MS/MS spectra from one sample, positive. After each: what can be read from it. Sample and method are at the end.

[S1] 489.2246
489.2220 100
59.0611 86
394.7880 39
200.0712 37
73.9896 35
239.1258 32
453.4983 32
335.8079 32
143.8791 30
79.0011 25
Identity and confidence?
No annotation. Retention time: 4.2 min. Energy setting: 30.

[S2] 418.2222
191.1065 100 C12H15O2+
209.1171 48 C12H17O3+
135.0804 45 C9H11O+
117.0549 27 C5H9O3+
173.0960 11 C12H13O+
161.0960 7 C11H13O+
251.1630 5
57.0345 3
107.0493 2
Identity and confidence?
C23H32NO6+; most likely C23H28O6 as [M+NH4]+. No structure assigned. Likely class: Benzene and substituted derivatives. Retention time: 4.2 min. Energy setting: 30.
Possible structures for C23H28O6 [M+NH4]+ (probability): 48% CC(=O)OCC(O)COc1ccc(C(C)(C)c2ccc(OCC3CO3)cc2)cc1; 5% CC(=O)OC(CO)COc1ccc(C(C)(C)c2ccc(OCC3CO3)cc2)cc1 (in silico); 47% other

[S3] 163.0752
105.0338 100 C7H5O+
163.0751 32 C10H11O2+ (precursor)
92.1014 15
121.1012 9
107.0861 9 C8H11+
61.0292 7 C2H5O2+
135.0804 7 C9H11O+
93.0702 6 C7H9+
75.9245 6
102.9988 5
135.0910 5
Best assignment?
The ion is C10H11O2+. Retention time: 4.2 min. Energy setting: 30.
Possible structures for C10H10O2 [M+H]+ (probability): 38% Allyl benzoate, C=CCOC(=O)c1ccccc1; 10% Benzoylacetone, CC(=O)CC(=O)c1ccccc1; 6% cyclopropyl benzoate, O=C(OC1CC1)c1ccccc1; 46% other

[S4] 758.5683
184.0733 100 C5H15NO4P+
92.1034 45
722.8835 23
429.7606 20
381.2932 20
357.9176 19
542.3718 19
78.0559 18 C2H8NO2+
382.7531 18
103.0010 17
Identity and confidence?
[M+H]+ of PC 34:2, C42H80NO8P (rule-based lipid annotation). Retention time: 4.3 min. Energy setting: 30.

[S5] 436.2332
209.1170 100 C12H17O3+
135.0804 33 C9H11O+
117.0548 8 C5H9O3+
251.1631 3
173.0960 2
251.1268 1
191.1065 1
75.0444 1
Which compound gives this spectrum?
C23H34NO7+; most likely C23H30O7 as [M+NH4]+. No structure assigned. Likely class: Benzene and substituted derivatives. Retention time: 4.4 min. Energy setting: 30.
Possible structures for C23H30O7 [M+NH4]+ (probability): 20% CC(=O)OCC(O)COc1ccc(C(C)(C)c2ccc(OCC(O)CO)cc2)cc1 (in silico); 4% CC(=O)OC(CO)COc1ccc(C(C)(C)c2ccc(OCC(O)CO)cc2)cc1 (in silico); 76% other

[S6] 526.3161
209.1172 100 C12H17O3+
135.0804 87 C9H11O+
251.1636 48
117.0549 17 C5H9O3+
91.0547 16 C7H7+
89.0604 14
507.7083 10
503.8361 9
117.0910 9 C6H13O2+
92.1029 9
225.1260 9
78.9662 9
293.0800 9
212.0220 8
75.0446 8 C3H7O2+
Which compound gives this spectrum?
C31H44NO6+; most likely C31H40O6 as [M+NH4]+. No structure assigned. Likely class: Benzene and substituted derivatives. Retention time: 4.5 min. Energy setting: 30.
Possible structures for C31H40O6 [M+NH4]+ (probability): 21% CC(C)OCC(O)COc1ccc(C(C)(C)c2ccc(OCC(O)COCc3ccccc3)cc2)cc1 (in silico); 79% other

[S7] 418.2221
191.1064 100 C12H15O2+
135.0804 49 C9H11O+
209.1170 43 C12H17O3+
117.0548 24 C5H9O3+
173.0958 12 C12H13O+
161.0961 5 C11H13O+
251.1651 3
107.0493 2
117.0910 2
75.0447 2
57.0344 2
376.2120 2
173.0305 1
Annotation?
C23H32NO6+; most likely C23H28O6 as [M+NH4]+. No structure assigned. Retention time: 4.6 min. Energy setting: 30.
Possible structures for C23H28O6 [M+NH4]+ (probability): 48% CC(=O)OCC(O)COc1ccc(C(C)(C)c2ccc(OCC3CO3)cc2)cc1; 5% CC(=O)OC(CO)COc1ccc(C(C)(C)c2ccc(OCC3CO3)cc2)cc1 (in silico); 47% other

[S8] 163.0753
105.0338 100 C7H5O+
163.0748 31 C10H11O2+ (precursor)
107.0860 11 C8H11+
121.1010 9
61.0292 8 C2H5O2+
115.1211 5
141.1228 4
115.1127 4
What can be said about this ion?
The ion is C10H11O2+. Retention time: 4.7 min. Energy setting: 30.
Possible structures for C10H10O2 [M+H]+ (probability): 38% Allyl benzoate, C=CCOC(=O)c1ccccc1; 10% Benzoylacetone, CC(=O)CC(=O)c1ccccc1; 6% cyclopropyl benzoate, O=C(OC1CC1)c1ccccc1; 46% other

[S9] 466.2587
191.1065 100 C12H15O2+
209.1173 32 C12H17O3+
135.0804 28 C9H11O+
91.0549 19 C7H7+
225.1279 8 C16H17O+
299.1647 5 C19H23O3+
218.8647 3
200.9212 3
73.8818 3
58.0551 2
Which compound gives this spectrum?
C28H36NO5+; most likely C28H32O5 as [M+NH4]+. No structure assigned. Retention time: 4.7 min. Energy setting: 30.
Possible structures for C28H32O5 [M+NH4]+ (probability): 19% CC(C)(c1ccc(OCC(O)COCc2ccccc2)cc1)c1ccc(OCC2CO2)cc1 (in silico); 81% other

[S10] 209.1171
135.0804 100 C9H11O+
149.0232 28
209.1170 19 C12H17O3+ (precursor)
107.0495 8 C7H7O+
57.0344 2
95.0498 1
What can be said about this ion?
The ion is C12H17O3+. Possibly formed in the source. Retention time: 4.7 min. Energy setting: 30.

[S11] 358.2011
191.1064 100 C12H15O2+
135.0804 23 C9H11O+
358.2001 20 C21H28NO4+ (precursor)
161.0961 12 C11H13O+
74.0607 8
173.0963 3
56.0503 3
92.1024 2
107.0497 1
Which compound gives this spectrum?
The ion is C21H28NO4+. Likely class: Benzene and substituted derivatives. Retention time: 4.7 min. Energy setting: 30.

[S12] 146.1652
72.0815 100 C4H10N+ from *CCCCN
112.1123 25
129.1386 18 C7H17N2+
146.1653 18 C7H20N3+ (precursor)
104.1073 11
86.0970 11
58.0660 10 C3H8N+
75.0924 8 C3H11N2+
100.1124 6
84.0813 3
What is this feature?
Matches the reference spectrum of spermidine. Formula C7H19N3, ion [M+H]+, structure NCCCCNCCCN. Class: Organonitrogen compounds. Retention time: 4.8 min. Energy setting: 30.

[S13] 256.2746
140.1433 100 C9H18N+
256.2756 77 C15H34N3+ (precursor)
58.0660 44 C3H8N+
143.1544 15 C8H19N2+
84.0811 3
153.9365 3
183.1858 3
136.0317 3
119.0658 2
84.9946 2
98.0973 2
What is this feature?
C15H34N3+; most likely C15H33N3 as [M+H]+. No structure assigned. Retention time: 4.8 min. Energy setting: 30.
Possible structures for C15H33N3 [M+H]+ (probability): 18% N'-(2,2,6,6-tetramethylpiperidin-4-yl)hexane-1,6-diamine, CC1(C)CC(NCCCCCCN)CC(C)(C)N1; 82% other

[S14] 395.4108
395.4105 100 C24H51N4+ (precursor)
140.1433 95 C9H18N+ from *C1CC(C)(C)NC(C)(C)C1
58.0660 49 C3H8N+
282.2899 14
210.1204 11
209.1174 8
239.2480 4 C15H31N2+ from *CCCCCCNC1CC(C)(C)NC(C)(C)C1
135.0803 3
84.0813 3 C5H10N+ tetrahydropyridinium (piperidine type)
136.0837 3
256.2743 3
126.1278 2 C8H16N+
322.3227 1 C20H40N3+
279.8079 1
Identity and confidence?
[M+H]+ of HALS: 61260-55-7 (C24H50N4); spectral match. CC1(C)CC(NCCCCCCNC2CC(C)(C)NC(C)(C)C2)CC(C)(C)N1. Retention time: 4.8 min. Energy setting: 30.

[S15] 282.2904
140.1434 100 C9H18N+
58.0660 59 C3H8N+
282.2899 55 C17H36N3+ (precursor)
126.1279 19 C8H16N+
169.1696 11 C10H21N2+
237.2334 10 C15H29N2+
112.1124 7 C7H14N+
104.9925 4
186.1818 4
218.9021 4
177.9803 4
101.9506 4
59.0481 3
What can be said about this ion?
C17H36N3+; most likely C17H35N3 as [M+H]+. No structure assigned. Retention time: 4.8 min. Energy setting: 30.
Possible structures for C17H35N3 [M+H]+ (probability): 13% CC1CN(C)C(C)CC1NC1CC(C)(C)NC(C)(C)C1; 87% other

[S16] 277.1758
277.1755 100 C12H25N2O5+ (precursor)
174.1124 79 C8H16NO3+
130.0863 43 C6H12NO2+
100.0761 39 C5H10NO+
112.0760 12 C6H10NO+
114.0914 6 C6H12NO+
159.0888 3
128.0701 3
102.0916 2
85.0527 2
70.0657 2
113.0836 2
146.1537 1
86.0605 1
56.0502 1
87.0445 1
190.1074 1
84.0813 1
132.1377 1
103.0632 1
148.0966 1
Which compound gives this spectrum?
C12H25N2O5+; most likely C12H24N2O5 as [M+H]+. No structure assigned. Retention time: 4.8 min. Energy setting: 30.
Possible structures for C12H24N2O5 [M+H]+ (probability): 15% [O-][N+]1(CCOCC[N+]2([O-])CCOCC2)CCOCC1 (in silico); 4% 4-[2-(2-morpholin-4-yloxyethoxy)ethoxy]morpholine, C(CON1CCOCC1)OCCON1CCOCC1; 81% other

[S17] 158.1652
89.1079 100 C4H13N2+
72.0815 90 C4H10N+
84.0814 76 C5H10N+
70.0659 58 C4H8N+
116.9721 30
98.0969 17 C6H12N+
125.9850 16
115.1232 16 C6H15N2+
158.1652 14 C8H20N3+ (precursor)
132.9797 9
152.9692 9
128.0004 8
58.0661 8 C3H8N+
143.9956 7
110.0967 5
86.0970 4 C5H12N+
115.9643 4
134.9586 4
131.9953 4
150.9899 4
102.9692 3
141.1391 3
127.9804 3
117.9801 3
155.9951 3
57.9356 2
104.9851 2
140.1070 2
104.9645 2
112.0773 1
129.1383 1
130.1588 1
114.9558 1
141.0486 1
54.0754 1
75.9461 1
Best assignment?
C8H20N3+; most likely C8H19N3 as [M+H]+. No structure assigned. Retention time: 4.8 min. Energy setting: 30.
Possible structures for C8H19N3 [M+H]+ (probability): 15% NCC=CCNCCCCN (in silico); 3% CNCCCNCC=CCN (in silico); 82% other

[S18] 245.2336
129.1387 100 C7H17N2+ from *CCCCNCCCN
171.1490 77 C9H19N2O+ from *CCCCNCCCNC(C)=O
100.0761 68 C5H10NO+ from *CCCNC(C)=O
112.1123 60 C7H14N+
245.2334 36 C12H29N4O+ (precursor)
114.0916 7
84.0815 6 C5H10N+
120.0204 4
162.0671 3
72.0815 3 C4H10N+
119.0193 3
58.0661 2 C3H8N+
204.2280 2
171.8311 2
What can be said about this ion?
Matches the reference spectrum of N1-acetylspermine. Formula C12H28N4O, ion [M+H]+, structure CC(=O)NCCCNCCCCNCCCN. (Carboxylic acids and derivatives). Retention time: 4.8 min. Energy setting: 30.

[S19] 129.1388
112.1124 100 C7H14N+
129.1387 77 C7H17N2+ (precursor)
84.0814 21 C5H10N+
58.0660 12 C3H8N+
72.0816 8 C4H10N+
88.1126 6 C5H14N+
62.9826 2
86.0974 2
86.0605 1
Identity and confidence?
The ion is C7H17N2+. Likely class: Organonitrogen compounds. Retention time: 4.8 min. Energy setting: 30.

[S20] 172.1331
172.1328 100 C9H18NO2+ (precursor)
154.1224 93 C9H16NO+
72.0815 15 C4H10N+
69.0705 13 C5H9+
112.0756 13 C6H10NO+
130.0865 12 C6H12NO2+
Annotation?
C9H18NO2+; most likely C9H17NO2 as [M+H]+. No structure assigned. Retention time: 5.0 min. Energy setting: 30.

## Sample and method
Source: Homo sapiens
Instrument: Thermo Q Exactive Orbitrap
Study design: Human CD34+ derived erythroid cells were CRISPR edited to delete GLUT1 (SLC2A1) or given a non-targeting guide, then differentiated into reticulocytes. Metabolomics and lipidomics were run to find metabolic changes from GLUT1 absence.
Extract: MeOH:MeCN:H2O (5:3:2)
Material: cultured CD34+-derived reticulocytes
Method: lipidomics, positive mode
Title: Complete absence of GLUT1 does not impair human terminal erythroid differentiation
